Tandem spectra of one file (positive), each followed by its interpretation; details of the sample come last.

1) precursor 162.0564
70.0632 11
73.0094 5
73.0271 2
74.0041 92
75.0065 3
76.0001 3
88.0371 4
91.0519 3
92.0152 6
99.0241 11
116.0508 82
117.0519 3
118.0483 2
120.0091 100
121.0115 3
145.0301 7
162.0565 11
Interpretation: Ion C6H12NO2S+, likely [M+H]+ of C6H11NO2S; structure open. Class: Carboxylic acids and derivatives. Confidence 0.99. RT = 0.3 min.
Candidates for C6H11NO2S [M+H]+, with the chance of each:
S-allyl-L-cysteine, C=CCSCC(N)C(=O)O: 0.37
none of these: 0.63

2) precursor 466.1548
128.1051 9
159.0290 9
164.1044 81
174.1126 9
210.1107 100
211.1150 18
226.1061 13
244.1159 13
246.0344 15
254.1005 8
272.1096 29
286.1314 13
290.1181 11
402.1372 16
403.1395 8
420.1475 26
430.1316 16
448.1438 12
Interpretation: Fragments: 420.1475 C17H26NO11+, 272.1096 C12H18NO6+, 210.1107 C11H16NO3+, 164.1044 C10H14NO+. Ion formula C18H28NO13+; adduct and structure open. Class: Carboxylic acids and derivatives. Confidence 0.97. RT = 0.4 min

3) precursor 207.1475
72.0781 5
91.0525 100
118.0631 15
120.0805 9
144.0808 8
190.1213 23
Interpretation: Ion C12H19N2O+, likely [M+H]+ of C12H18N2O; structure open. Class: Benzene and substituted derivatives. Confidence 0.99. RT = 1.0 min.
Candidates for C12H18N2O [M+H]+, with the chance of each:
N-(4-aminobutyl)-2-phenylacetamide, NCCCCNC(=O)Cc1ccccc1 (in silico): 0.21
none of these: 0.79

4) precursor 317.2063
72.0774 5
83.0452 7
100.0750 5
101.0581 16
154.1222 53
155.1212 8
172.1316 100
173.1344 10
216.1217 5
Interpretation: Fragments: 172.1316 C9H18NO2+, 154.1222 C9H16NO+. Ion C15H29N2O5+, likely [M+H]+ of C15H28N2O5; structure open. Class: Carboxylic acids and derivatives. Confidence 0.94. RT = 1.2 min.
Candidates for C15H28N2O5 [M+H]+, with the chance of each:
CCC(O)CC(=O)NC(C(=O)NC(C(=O)O)C(C)C)C(C)C (in silico): 0.12
none of these: 0.88

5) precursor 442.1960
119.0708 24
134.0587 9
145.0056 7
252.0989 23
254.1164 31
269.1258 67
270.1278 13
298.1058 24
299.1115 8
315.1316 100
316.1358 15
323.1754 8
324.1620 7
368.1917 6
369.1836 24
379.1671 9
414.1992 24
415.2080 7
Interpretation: Fragments: 414.1992 C22H28N3O5+, 298.1058 C17H16NO4+, 269.1258 C16H17N2O2+, 254.1164 C16H16NO2+, 252.0989 C16H14NO2+, 134.0587 C8H8NO+. Ion C23H28N3O6+, likely [M+H]+ of C23H27N3O6; structure open. Class: Carboxylic acids and derivatives. Confidence 0.95. RT = 2.4 min.
Candidates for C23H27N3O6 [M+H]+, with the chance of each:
CC(C)C1NC(=O)C(N)Cc2ccc(O)c(c2)Oc2ccc(cc2)CC(C(=O)O)NC1=O (in silico): 0.17
none of these: 0.83

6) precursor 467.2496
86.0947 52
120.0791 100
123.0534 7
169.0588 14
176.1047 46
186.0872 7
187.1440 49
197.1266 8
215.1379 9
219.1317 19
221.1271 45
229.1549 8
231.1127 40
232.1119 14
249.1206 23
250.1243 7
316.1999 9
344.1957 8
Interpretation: Main product ions: 187.1440 C14H19+, 176.1047 C11H14NO+, 120.0791 C8H10N+, 86.0947 C5H12N+. Ion C22H35N4O7+, likely [M+H]+ of C22H34N4O7; structure open. Class: Polypeptides. Confidence 0.97. RT = 2.9 min.
Candidates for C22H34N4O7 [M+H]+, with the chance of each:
CC(C)CC(NC(=O)C(NC(=O)C(N)Cc1ccccc1)C(C)O)C(=O)NC(CO)C(=O)O (in silico): 0.16
CCC(C)C(NC(=O)C(NC(=O)C(N)Cc1ccccc1)C(C)O)C(=O)NC(CO)C(=O)O (in silico): 0.07
none of these: 0.77

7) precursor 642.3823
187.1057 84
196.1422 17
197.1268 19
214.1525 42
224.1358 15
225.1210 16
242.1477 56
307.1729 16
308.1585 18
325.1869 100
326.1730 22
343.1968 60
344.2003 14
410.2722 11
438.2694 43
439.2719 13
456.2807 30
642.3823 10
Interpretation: Peaks explained: 325.1869 C20H25N2O2+, 242.1477 C11H20N3O3+, 187.1057 C8H15N2O3+. Ion C29H52N7O9+, likely [M+H]+ of C29H51N7O9; structure open. Confidence 0.95. RT = 3.3 min

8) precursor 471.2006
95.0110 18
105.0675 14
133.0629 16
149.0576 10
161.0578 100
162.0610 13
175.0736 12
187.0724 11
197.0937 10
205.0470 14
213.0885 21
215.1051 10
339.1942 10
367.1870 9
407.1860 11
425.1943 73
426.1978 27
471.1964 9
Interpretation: [M+H]+ of C26H30O8. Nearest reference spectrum Limonin, CC1(C)OC2CC(=O)OCC23C1CC(=O)C1(C)C3CCC2(C)C(c3ccoc3)OC(=O)C3OC321; the fit is partial, so an isomer is as likely. Compound class: Lipids and lipid-like molecules > Prenol lipids. RT = 3.4 min

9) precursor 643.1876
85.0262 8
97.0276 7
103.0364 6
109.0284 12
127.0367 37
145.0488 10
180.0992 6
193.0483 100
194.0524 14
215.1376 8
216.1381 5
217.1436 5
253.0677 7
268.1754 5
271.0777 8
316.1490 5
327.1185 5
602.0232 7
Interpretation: Ion C28H35O17+, likely [M+H]+ of C28H34O17; structure open. Confidence 0.92. RT = 3.5 min

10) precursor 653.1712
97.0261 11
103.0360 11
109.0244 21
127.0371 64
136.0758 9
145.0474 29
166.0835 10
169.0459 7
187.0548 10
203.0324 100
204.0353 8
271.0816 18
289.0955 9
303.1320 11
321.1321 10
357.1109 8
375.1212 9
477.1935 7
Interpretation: Ion C29H33O17+, likely [M+H]+ of C29H32O17; structure open. Class: Saccharolipids. Confidence 0.94. RT = 3.8 min

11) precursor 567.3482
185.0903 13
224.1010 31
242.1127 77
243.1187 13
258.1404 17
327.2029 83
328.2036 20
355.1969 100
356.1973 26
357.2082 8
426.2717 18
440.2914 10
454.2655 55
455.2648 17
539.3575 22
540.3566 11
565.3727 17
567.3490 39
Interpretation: Main product ions: 455.2648 C25H35N4O4+, 426.2717 C25H36N3O3+, 355.1969 C16H27N4O5+, 327.2029 C20H27N2O2+, 224.1010 C10H14N3O3+, 185.0903 C8H13N2O3+. Ion C27H47N6O7+, likely [M+H]+ of C27H46N6O7; structure open. Class: Carboxylic acids and derivatives. Confidence 0.98. RT = 4.2 min.
Candidates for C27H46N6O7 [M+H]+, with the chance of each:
Cyclo(glycylleucylvalylleucylprolylseryl), CC(C)CC1N=C(O)C(C(C)C)N=C(O)C(CC(C)C)N=C(O)CN=C(O)C(CO)N=C(O)C2CCCN2C1=O: 0.09
CCC(C)C1NC(=O)CNC(=O)C(CO)NC(=O)C2CCCN2C(=O)C(C(C)CC)NC(=O)C(C(C)C)NC1=O (in silico): 0.06
none of these: 0.85

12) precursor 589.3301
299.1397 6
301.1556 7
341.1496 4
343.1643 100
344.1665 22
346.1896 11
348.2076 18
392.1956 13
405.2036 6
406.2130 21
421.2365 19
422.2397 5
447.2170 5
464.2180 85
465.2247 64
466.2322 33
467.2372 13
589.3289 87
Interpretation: Ion C27H46N6NaO7+, likely [M+Na]+ of C27H46N6O7; structure open. Class: Carboxylic acids and derivatives. Another ion of the same compound would help confirm this. Confidence 0.91. RT = 4.2 min

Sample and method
Species: Homo sapiens
MS platform: maXis
Preparation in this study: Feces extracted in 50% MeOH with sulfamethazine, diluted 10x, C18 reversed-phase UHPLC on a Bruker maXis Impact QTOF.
Extract: 50% methanol
Treatment: no buffer
Clinical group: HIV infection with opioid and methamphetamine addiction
Method: C18 RP-UHPLC, Bruker maXis Impact
Material: feces
Project: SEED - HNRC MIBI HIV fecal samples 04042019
